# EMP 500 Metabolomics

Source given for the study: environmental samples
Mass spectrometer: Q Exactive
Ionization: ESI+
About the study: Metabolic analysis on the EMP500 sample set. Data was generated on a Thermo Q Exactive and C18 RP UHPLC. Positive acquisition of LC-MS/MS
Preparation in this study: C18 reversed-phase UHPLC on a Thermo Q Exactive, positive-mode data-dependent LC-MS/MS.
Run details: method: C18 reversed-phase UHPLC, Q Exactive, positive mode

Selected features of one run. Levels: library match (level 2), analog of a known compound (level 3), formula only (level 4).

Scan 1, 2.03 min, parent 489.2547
moz:86.096 intensity:100 annotation:C5H12N+
moz:245.076 intensity:74 annotation:C9H13N2O6+
moz:217.082 intensity:50 annotation:C8H13N2O5+
moz:245.186 intensity:27 annotation:C12H25N2O3+
moz:181.061 intensity:16 annotation:C8H9N2O3+
moz:199.071 intensity:9 annotation:C8H11N2O4+
moz:102.055 intensity:9 annotation:C4H8NO2+
moz:358.161 intensity:8 annotation:C15H24N3O7+
moz:84.044 intensity:6 annotation:C4H6NO+
moz:88.039 intensity:6 annotation:C3H6NO2+
moz:70.065 intensity:5 annotation:C4H8N+
moz:132.102 intensity:5 annotation:C6H14NO2+
-> Likely formula C21H36N4O9 ([M+H]+, ion C21H37N4O9+). Class: Polypeptides. Estimated probability 1.00.

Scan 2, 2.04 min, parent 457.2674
moz:70.065 intensity:100 annotation:C4H8N+
moz:86.096 intensity:87 annotation:C5H12N+
moz:104.053 intensity:30
moz:213.123 intensity:27 annotation:C10H17N2O3+
moz:229.155 intensity:22 annotation:C11H21N2O3+
moz:72.081 intensity:17 annotation:C4H10N+
moz:213.088 intensity:14 annotation:C9H13N2O4+
moz:120.081 intensity:14 annotation:C8H10N+
moz:201.106 intensity:13
moz:185.092 intensity:13 annotation:C8H13N2O3+
moz:116.070 intensity:12 annotation:C5H10NO2+
moz:326.209 intensity:11
moz:229.100 intensity:9 annotation:C18H13+
moz:84.081 intensity:9 annotation:C5H10N+
moz:129.102 intensity:8 annotation:C6H13N2O+
moz:183.149 intensity:7 annotation:C10H19N2O+
moz:84.044 intensity:7 annotation:C4H6NO+
moz:326.171 intensity:7 annotation:C15H24N3O5+
moz:181.097 intensity:6 annotation:C9H13N2O2+
moz:217.134 intensity:6 annotation:C13H17N2O+
moz:196.060 intensity:6 annotation:C9H10NO4+
moz:110.071 intensity:5 annotation:C5H8N3+
moz:200.139 intensity:5 annotation:C9H18N3O2+
moz:245.129 intensity:5 annotation:C14H17N2O2+
moz:102.055 intensity:5 annotation:C4H8NO2+
moz:228.134 intensity:5 annotation:C10H18N3O3+
moz:88.039 intensity:5 annotation:C3H6NO2+
moz:56.050 intensity:5 annotation:C3H6N+
-> Likely formula C21H36N4O7 ([M+H]+, ion C21H37N4O7+). Estimated probability 0.94.

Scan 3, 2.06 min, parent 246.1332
moz:86.096 intensity:100 annotation:C5H12N+
moz:182.117 intensity:50 annotation:C10H16NO2+ (loss of CH2O2 + H2O)
moz:114.055 intensity:42 annotation:C5H8NO2+
moz:214.017 intensity:35
moz:115.039 intensity:34 annotation:C5H7O3+
moz:87.044 intensity:32 annotation:C4H7O2+
moz:132.102 intensity:31 annotation:C6H14NO2+
moz:72.081 intensity:25 annotation:C4H10N+
moz:186.022 intensity:19
moz:84.081 intensity:17 annotation:C5H10N+
moz:70.065 intensity:17 annotation:C4H8N+
moz:228.123 intensity:16 annotation:C11H18NO4+ (loss of H2O)
moz:69.070 intensity:13 annotation:C5H9+
moz:200.128 intensity:11 annotation:C10H18NO3+ (loss of CH2O2)
moz:122.060 intensity:10 annotation:C7H8NO+
moz:246.130 intensity:9
moz:111.117 intensity:8 annotation:C8H15+
moz:146.118 intensity:7 annotation:C7H16NO2+
moz:132.011 intensity:7
moz:67.055 intensity:7 annotation:C5H7+
moz:139.112 intensity:6 annotation:C9H15O+
moz:120.081 intensity:6 annotation:C8H10N+
moz:81.034 intensity:6 annotation:C5H5O+
moz:81.070 intensity:6 annotation:C6H9+
moz:210.112 intensity:6 annotation:C11H16NO3+ (loss of 2 H2O)
moz:110.071 intensity:6
moz:168.102 intensity:5 annotation:C9H14NO2+ (loss of C2H6O3)
moz:157.067 intensity:5
-> Likely formula C11H19NO5 ([M+H]+, ion C11H20NO5+). Class: Carboxylic acids and derivatives. Estimated probability 0.93.

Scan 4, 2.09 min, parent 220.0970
moz:174.091 intensity:100 annotation:C11H12NO+ (loss of CH2O2)
moz:220.097 intensity:67 annotation:C12H14NO3+ (precursor)
moz:105.070 intensity:38 annotation:C8H9+
moz:146.096 intensity:18 annotation:C10H12N+ (loss of C2H2O3)
moz:156.081 intensity:15 annotation:C11H10N+ (loss of CH2O2 + H2O)
moz:130.065 intensity:14 annotation:C9H8N+ (loss of C3H6O3)
moz:120.081 intensity:11 annotation:C8H10N+
moz:107.049 intensity:11 annotation:C7H7O+
moz:129.070 intensity:10 annotation:C10H9+ (loss of C2H5NO3)
moz:131.049 intensity:8 annotation:C9H7O+ (loss of C3H7NO2)
moz:103.054 intensity:6 annotation:C8H7+
moz:91.054 intensity:6 annotation:C7H7+
moz:68.050 intensity:5 annotation:C4H6N+
moz:175.095 intensity:5
-> The ion is C12H14NO3+. Class: Carboxylic acids and derivatives. Estimated probability 0.99.

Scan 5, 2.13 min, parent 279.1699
moz:120.081 intensity:100 annotation:C8H10N+
moz:72.081 intensity:28 annotation:C4H10N+
moz:132.102 intensity:22 annotation:C6H14NO2+
moz:180.102 intensity:17 annotation:C10H14NO2+ (loss of C5H9NO)
moz:279.170 intensity:6 annotation:C15H23N2O3+ (precursor)
moz:216.102 intensity:6 annotation:C13H14NO2+ (loss of C2H9NO)
moz:86.096 intensity:4 annotation:C5H12N+
-> The ion is C15H23N2O3+. Class: Carboxylic acids and derivatives. Estimated probability 0.95.

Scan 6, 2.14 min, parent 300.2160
moz:116.071 intensity:100 annotation:C5H10NO2+
moz:254.211 intensity:78 annotation:C15H28NO2+ (loss of CH2O2)
moz:86.096 intensity:63 annotation:C5H12N+
moz:300.216 intensity:45 annotation:C16H30NO4+ (precursor)
moz:70.065 intensity:33 annotation:C4H8N+
moz:84.081 intensity:31 annotation:C5H10N+
moz:89.060 intensity:31
moz:158.118 intensity:28 annotation:C8H16NO2+
moz:129.102 intensity:16
moz:133.086 intensity:15
moz:109.101 intensity:13 annotation:C8H13+
moz:217.170 intensity:12
moz:236.202 intensity:12
moz:283.175 intensity:12
moz:88.039 intensity:11 annotation:C3H6NO2+
moz:235.180 intensity:11
moz:254.120 intensity:10
moz:72.081 intensity:9 annotation:C4H10N+
moz:84.044 intensity:8 annotation:C4H6NO+
moz:130.065 intensity:8 annotation:C9H8N+
moz:95.049 intensity:7 annotation:C6H7O+
moz:69.070 intensity:7 annotation:C5H9+
moz:130.086 intensity:7 annotation:C6H12NO2+
moz:201.123 intensity:7
moz:110.071 intensity:7
moz:281.186 intensity:7
moz:128.070 intensity:6 annotation:C6H10NO2+
moz:133.101 intensity:6 annotation:C10H13+
-> Likely formula C16H29NO4 ([M+H]+, ion C16H30NO4+). Class: Carboxylic acids and derivatives. Estimated probability 0.91.

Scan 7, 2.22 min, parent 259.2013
moz:86.096 intensity:100 annotation:C5H12N+
moz:146.118 intensity:54 annotation:C7H16NO2+
moz:188.070 intensity:19
moz:130.065 intensity:18 annotation:C9H8N+
moz:146.060 intensity:14
moz:86.060 intensity:6 annotation:C4H8NO+
moz:130.050 intensity:5 annotation:C5H8NO3+
moz:144.081 intensity:5
moz:215.082 intensity:5
moz:114.055 intensity:4 annotation:C5H8NO2+
-> Likely formula C13H26N2O3 ([M+H]+, ion C13H27N2O3+). Class: Carboxylic acids and derivatives. Estimated probability 0.97.

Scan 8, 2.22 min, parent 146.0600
moz:118.065 intensity:100 annotation:C8H8N+ (loss of CO)
moz:146.060 intensity:39 annotation:C9H8NO+ (precursor)
moz:86.096 intensity:23
moz:91.054 intensity:5 annotation:C7H7+ (loss of C2HNO)
moz:119.068 intensity:4
moz:84.081 intensity:4
-> The ion is C9H8NO+. Estimated probability 1.00.

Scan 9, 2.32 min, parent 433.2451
moz:120.081 intensity:100 annotation:C8H10N+
moz:86.096 intensity:44 annotation:C5H12N+
moz:116.071 intensity:39 annotation:C5H10NO2+
moz:70.065 intensity:22 annotation:C4H8N+
moz:143.118 intensity:17 annotation:C7H15N2O+
moz:72.081 intensity:16 annotation:C4H10N+
moz:263.139 intensity:15 annotation:C14H19N2O3+
moz:159.083 intensity:13
moz:287.141 intensity:11
moz:274.118 intensity:10 annotation:C14H16N3O3+
moz:171.113 intensity:9 annotation:C8H15N2O2+
moz:84.081 intensity:7 annotation:C5H10N+
moz:179.049 intensity:6 annotation:C13H7O+
moz:132.081 intensity:6 annotation:C9H10N+
moz:143.045 intensity:6 annotation:C5H7N2O3+
moz:129.102 intensity:5 annotation:C6H13N2O+
moz:132.102 intensity:5 annotation:C6H14NO2+
moz:136.076 intensity:5 annotation:C8H10NO+
moz:104.107 intensity:5 annotation:C5H14NO+
moz:162.022 intensity:5
moz:76.022 intensity:5
moz:187.087 intensity:5 annotation:C11H11N2O+
moz:273.159 intensity:5 annotation:C16H21N2O2+
moz:110.071 intensity:4 annotation:C5H8N3+
moz:121.084 intensity:4
moz:130.065 intensity:4 annotation:C9H8N+
moz:84.044 intensity:4 annotation:C4H6NO+
moz:318.180 intensity:4 annotation:C17H24N3O3+
-> Likely formula C22H32N4O5 ([M+H]+, ion C22H33N4O5+). Class: Polypeptides. Estimated probability 0.95.
Chance of each structure for C22H32N4O5 [M+H]+: CC(N)C(=O)NC(C(=O)NC(Cc1ccccc1)C(=O)N1CCCC1C(=O)O)C(C)C (in silico) 0.14 | none of these 0.86

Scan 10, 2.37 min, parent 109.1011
moz:67.055 intensity:100 annotation:C5H7+ (loss of C3H6)
moz:109.101 intensity:81 annotation:C8H13+ (precursor)
moz:81.070 intensity:29 annotation:C6H9+ (loss of C2H4)
moz:87.004 intensity:17
moz:55.055 intensity:7 annotation:C4H7+ (loss of C4H6)
moz:79.054 intensity:5 annotation:C6H7+ (loss of C2H6)
moz:107.085 intensity:4
-> The ion is C8H13+. Estimated probability 1.00.

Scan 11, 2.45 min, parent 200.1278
moz:140.107 intensity:100 annotation:C8H14NO+ (loss of C2H4O2)
moz:200.128 intensity:49 annotation:C10H18NO3+ (precursor)
moz:112.112 intensity:14 annotation:C7H14N+ (loss of C3H4O3)
moz:86.096 intensity:13 annotation:C5H12N+
moz:84.081 intensity:12 annotation:C5H10N+
moz:122.096 intensity:11 annotation:C8H12N+ (loss of C2H6O3)
moz:154.122 intensity:6 annotation:C9H16NO+ (loss of CH2O2)
moz:84.044 intensity:6 annotation:C4H6NO+
moz:116.070 intensity:5 annotation:C5H10NO2+ (loss of C5H8O)
moz:144.065 intensity:4 annotation:C6H10NO3+ (loss of C4H8)
moz:172.133 intensity:4 annotation:C9H18NO2+ (loss of CO)
-> The ion is C10H18NO3+. Estimated probability 0.99.

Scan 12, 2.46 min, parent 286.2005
moz:85.028 intensity:100 annotation:C4H5O2+
moz:286.201 intensity:36 annotation:C15H28NO4+ (precursor)
moz:227.128 intensity:18 annotation:C12H19O4+ (loss of C3H9N)
moz:125.096 intensity:10 annotation:C8H13O+
moz:60.081 intensity:8 annotation:C3H10N+
moz:268.099 intensity:5
-> The ion is C15H28NO4+. Class: Fatty Acyls. Estimated probability 1.00.

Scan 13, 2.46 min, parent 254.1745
moz:98.060 intensity:100 annotation:C5H8NO+
moz:236.164 intensity:34 annotation:C14H22NO2+ (loss of H2O)
moz:86.060 intensity:17 annotation:C4H8NO+
moz:151.112 intensity:12 annotation:C10H15O+
moz:87.044 intensity:11 annotation:C4H7O2+
moz:254.175 intensity:8 annotation:C14H24NO3+ (precursor)
moz:95.049 intensity:8 annotation:C6H7O+
moz:70.065 intensity:5 annotation:C4H8N+
moz:84.081 intensity:5 annotation:C5H10N+
moz:107.085 intensity:5 annotation:C8H11+
moz:109.101 intensity:5 annotation:C8H13+
moz:93.070 intensity:5 annotation:C7H9+
moz:194.153 intensity:5 annotation:C12H20NO+ (loss of C2H4O2)
-> The ion is C14H24NO3+. Estimated probability 0.98.

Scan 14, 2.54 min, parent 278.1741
moz:232.169 intensity:100 annotation:C15H22NO+ (loss of CH2O2)
moz:278.174 intensity:14 annotation:C16H24NO3+ (precursor)
moz:120.081 intensity:13 annotation:C8H10N+
moz:214.159 intensity:9 annotation:C15H20N+ (loss of CH2O2 + H2O)
moz:233.173 intensity:6
-> Likely formula C16H23NO3 ([M+H]+, ion C16H24NO3+). Class: Carboxylic acids and derivatives. Estimated probability 1.00.
Chance of each structure for C16H23NO3 [M+H]+: CCCCCC(=O)CNC(Cc1ccccc1)C(=O)O (in silico) 0.18 | none of these 0.82

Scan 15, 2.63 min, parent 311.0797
moz:311.080 intensity:100 annotation:C12H15N4O4S+ (precursor)
moz:156.077 intensity:74 annotation:C6H10N3O2+
moz:156.011 intensity:64 annotation:C6H6NO2S+
moz:108.044 intensity:32 annotation:C6H6NO+
moz:92.049 intensity:19 annotation:C6H6N+
moz:245.103 intensity:18 annotation:C12H13N4O2+ (loss of H2O2S)
moz:218.023 intensity:12 annotation:C6H8N3O4S+ (loss of C6H7N)
moz:155.069 intensity:5
-> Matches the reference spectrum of Sulfadimethoxine. Formula C12H14N4O4S, ion [M+H]+, structure COc1cc(NS(=O)(=O)c2ccc(N)cc2)nc(OC)n1. Ambiguous: Sulfadoxine (COc1ncnc(NS(=O)(=O)c2ccc(N)cc2)c1OC) fits too. Compound class: Benzene and substituted derivatives.

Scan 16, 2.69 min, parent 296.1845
moz:109.101 intensity:100 annotation:C8H13+
moz:296.185 intensity:37 annotation:C16H26NO4+ (precursor)
moz:127.112 intensity:25 annotation:C8H15O+
moz:142.086 intensity:5 annotation:C7H12NO2+
moz:67.054 intensity:5 annotation:C5H7+
moz:278.174 intensity:4 annotation:C16H24NO3+ (loss of H2O)
-> The ion is C16H26NO4+. Estimated probability 1.00.

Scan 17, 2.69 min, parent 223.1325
moz:73.029 intensity:100 annotation:C3H5O2+
moz:81.034 intensity:93 annotation:C5H5O+
moz:89.060 intensity:45
moz:159.117 intensity:43 annotation:C12H15+ (loss of CH2O2 + H2O)
moz:95.049 intensity:39 annotation:C6H7O+
moz:131.085 intensity:39 annotation:C10H11+ (loss of C3H8O3)
moz:187.112 intensity:37 annotation:C13H15O+ (loss of 2 H2O)
moz:145.101 intensity:34 annotation:C11H13+ (loss of C2H6O3)
moz:117.070 intensity:31 annotation:C9H9+
moz:95.085 intensity:27 annotation:C7H11+
moz:223.132 intensity:26 annotation:C13H19O3+ (precursor)
moz:81.070 intensity:25 annotation:C6H9+
moz:93.070 intensity:25 annotation:C7H9+
moz:67.054 intensity:25 annotation:C5H7+
moz:121.065 intensity:24 annotation:C8H9O+
moz:205.122 intensity:23 annotation:C13H17O2+ (loss of H2O)
moz:169.101 intensity:22 annotation:C13H13+ (loss of 3 H2O)
moz:91.054 intensity:22 annotation:C7H7+
moz:149.096 intensity:21 annotation:C10H13O+ (loss of C3H6O2)
moz:177.127 intensity:20 annotation:C12H17O+ (loss of CH2O2)
moz:119.085 intensity:19 annotation:C9H11+
moz:121.101 intensity:18 annotation:C9H13+
moz:105.070 intensity:17 annotation:C8H9+
moz:79.054 intensity:17 annotation:C6H7+
moz:107.049 intensity:17 annotation:C7H7O+
moz:134.027 intensity:15
moz:163.112 intensity:15 annotation:C11H15O+ (loss of C2H4O2)
moz:109.065 intensity:14 annotation:C7H9O+
-> The ion is C13H19O3+. Estimated probability 1.00.

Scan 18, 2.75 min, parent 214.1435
moz:168.138 intensity:100 annotation:C10H18NO+ (loss of CH2O2)
moz:214.144 intensity:73 annotation:C11H20NO3+ (precursor)
moz:112.112 intensity:16 annotation:C7H14N+
moz:84.081 intensity:11 annotation:C5H10N+
moz:158.118 intensity:11 annotation:C8H16NO2+ (loss of C3H4O)
moz:126.128 intensity:8 annotation:C8H16N+ (loss of C3H4O3)
moz:100.076 intensity:8 annotation:C5H10NO+
moz:150.128 intensity:7 annotation:C10H16N+ (loss of CH2O2 + H2O)
moz:172.133 intensity:6 annotation:C9H18NO2+ (loss of C2H2O)
moz:86.097 intensity:6 annotation:C5H12N+
moz:69.070 intensity:5 annotation:C5H9+
moz:57.034 intensity:4 annotation:C3H5O+
moz:169.142 intensity:4
-> Likely formula C11H19NO3 ([M+H]+, ion C11H20NO3+). Class: Carboxylic acids and derivatives. Estimated probability 0.93.

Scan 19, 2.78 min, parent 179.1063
moz:95.049 intensity:100 annotation:C6H7O+ (loss of C5H8O)
moz:179.107 intensity:34 annotation:C11H15O2+ (precursor)
moz:137.096 intensity:30 annotation:C9H13O+ (loss of C2H2O)
moz:161.096 intensity:15 annotation:C11H13O+ (loss of H2O)
moz:95.085 intensity:12 annotation:C7H11+ (loss of C4H4O2)
moz:133.101 intensity:10 annotation:C10H13+ (loss of CH2O2)
moz:151.112 intensity:9 annotation:C10H15O+ (loss of CO)
moz:121.065 intensity:6 annotation:C8H9O+ (loss of C3H6O)
-> The ion is C11H15O2+. Estimated probability 1.00.

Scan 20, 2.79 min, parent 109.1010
moz:67.054 intensity:100 annotation:C5H7+ (loss of C3H6)
moz:109.101 intensity:98 annotation:C8H13+ (precursor)
moz:87.004 intensity:39
moz:81.070 intensity:33 annotation:C6H9+ (loss of C2H4)
moz:55.055 intensity:6 annotation:C4H7+ (loss of C4H6)
moz:79.054 intensity:6 annotation:C6H7+ (loss of C2H6)
moz:107.085 intensity:4
-> The ion is C8H13+. Possibly formed in the source. Estimated probability 1.00.

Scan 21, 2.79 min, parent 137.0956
moz:95.085 intensity:100 annotation:C7H11+ (loss of C2H2O)
moz:137.096 intensity:81 annotation:C9H13O+ (precursor)
moz:67.055 intensity:47 annotation:C5H7+ (loss of C4H6O)
moz:109.101 intensity:46 annotation:C8H13+ (loss of CO)
moz:81.070 intensity:26 annotation:C6H9+ (loss of C3H4O)
moz:93.070 intensity:22 annotation:C7H9+ (loss of C2H4O)
moz:91.054 intensity:20 annotation:C7H7+ (loss of C2H6O)
moz:81.034 intensity:17 annotation:C5H5O+ (loss of C4H8)
moz:109.065 intensity:17 annotation:C7H9O+ (loss of C2H4)
moz:79.054 intensity:17 annotation:C6H7+ (loss of C3H6O)
moz:95.049 intensity:11 annotation:C6H7O+ (loss of C3H6)
moz:69.034 intensity:11 annotation:C4H5O+ (loss of C5H8)
moz:69.070 intensity:9 annotation:C5H9+ (loss of C4H4O)
moz:96.044 intensity:8
moz:119.086 intensity:7 annotation:C9H11+ (loss of H2O)
moz:94.065 intensity:7
moz:128.951 intensity:4
-> The ion is C9H13O+. Estimated probability 1.00. May be an in-source fragment of 19.

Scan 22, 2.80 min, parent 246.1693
moz:109.101 intensity:100 annotation:C8H13+
moz:127.112 intensity:84 annotation:C8H15O+
moz:197.117 intensity:83 annotation:C11H17O3+ (loss of CH7NO)
moz:179.106 intensity:44 annotation:C11H15O2+ (loss of CH9NO2)
moz:123.117 intensity:26 annotation:C9H15+
moz:211.133 intensity:26 annotation:C12H19O3+ (loss of H2O + NH3)
moz:155.106 intensity:18 annotation:C9H15O2+ (loss of C3H9NO2)
moz:137.096 intensity:15 annotation:C9H13O+
moz:173.117 intensity:14 annotation:C9H17O3+ (loss of C3H7NO)
moz:161.096 intensity:11 annotation:C11H13O+ (loss of CH11NO3)
moz:119.085 intensity:7 annotation:C9H11+
moz:95.049 intensity:5 annotation:C6H7O+
moz:151.112 intensity:5 annotation:C10H15O+ (loss of C2H9NO3)
moz:133.101 intensity:4 annotation:C10H13+
moz:95.085 intensity:4 annotation:C7H11+
moz:110.104 intensity:4
moz:198.120 intensity:4
-> The ion is C12H24NO4+. Class: Keto acids and derivatives. Estimated probability 1.00.
